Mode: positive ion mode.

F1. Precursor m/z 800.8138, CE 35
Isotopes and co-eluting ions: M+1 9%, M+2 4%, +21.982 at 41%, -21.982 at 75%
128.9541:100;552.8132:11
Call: No annotation. It comes off at 15.9 min.

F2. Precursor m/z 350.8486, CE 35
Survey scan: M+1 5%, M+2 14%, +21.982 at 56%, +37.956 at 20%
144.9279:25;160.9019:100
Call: Unknown. It comes off at 16.3 min.

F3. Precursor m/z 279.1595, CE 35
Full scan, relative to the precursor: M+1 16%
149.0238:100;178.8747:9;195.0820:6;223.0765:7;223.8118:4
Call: Ion formula C16H23O4+; adduct and structure open. Likely class: Benzene and substituted derivatives. It comes off at 16.8 min.
Candidates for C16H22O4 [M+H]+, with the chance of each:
  Diisobutyl phthalate, CC(C)COC(=O)c1ccccc1C(=O)OCC(C)C (29%)
  Dibutyl phthalate, CCCCOC(=O)c1ccccc1C(=O)OCCCC (4%)
  none of these (67%)

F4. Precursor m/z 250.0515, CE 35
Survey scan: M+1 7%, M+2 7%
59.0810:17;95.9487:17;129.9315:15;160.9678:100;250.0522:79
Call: Ion formula C7H17KNO4S+; adduct and structure open. This ion alone may not settle the call. It comes off at 17.0 min.

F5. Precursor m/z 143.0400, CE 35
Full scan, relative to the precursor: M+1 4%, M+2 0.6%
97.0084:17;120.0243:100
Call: Not annotated. It comes off at 18.0 min.

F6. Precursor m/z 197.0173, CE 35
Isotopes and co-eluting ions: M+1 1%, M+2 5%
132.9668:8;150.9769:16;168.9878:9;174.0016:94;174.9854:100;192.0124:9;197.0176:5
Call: Not annotated. It comes off at 20.4 min.

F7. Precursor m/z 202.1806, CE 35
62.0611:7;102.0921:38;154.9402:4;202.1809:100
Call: Ion formula C11H24NO2+; adduct and structure open. It comes off at 20.5 min.
Candidates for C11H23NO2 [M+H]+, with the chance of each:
  4-Hydroxy-1-(2-hydroxyethyl)-2,2,6,6-tetramethylpiperidine, CC1(C)CC(O)CC(C)(C)N1CCO (24%)
  none of these (76%)

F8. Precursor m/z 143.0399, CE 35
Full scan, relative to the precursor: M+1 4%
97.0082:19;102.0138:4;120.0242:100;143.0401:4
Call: Unknown. It comes off at 20.7 min.

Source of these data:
Species: Mus musculus
Instrument: Thermo Q Exactive Orbitrap
Sample: health: diabetic pregnancy (hyperglycemic); genotype: Akita diabetic dam; time: embryonic day 10; treatment: 13C-glucose infusion of dam for 3 hours; material: fetal heart; chromatography: HILIC; SeQuant ZIC-HILIC (150 x 2.1mm,5um)
Project: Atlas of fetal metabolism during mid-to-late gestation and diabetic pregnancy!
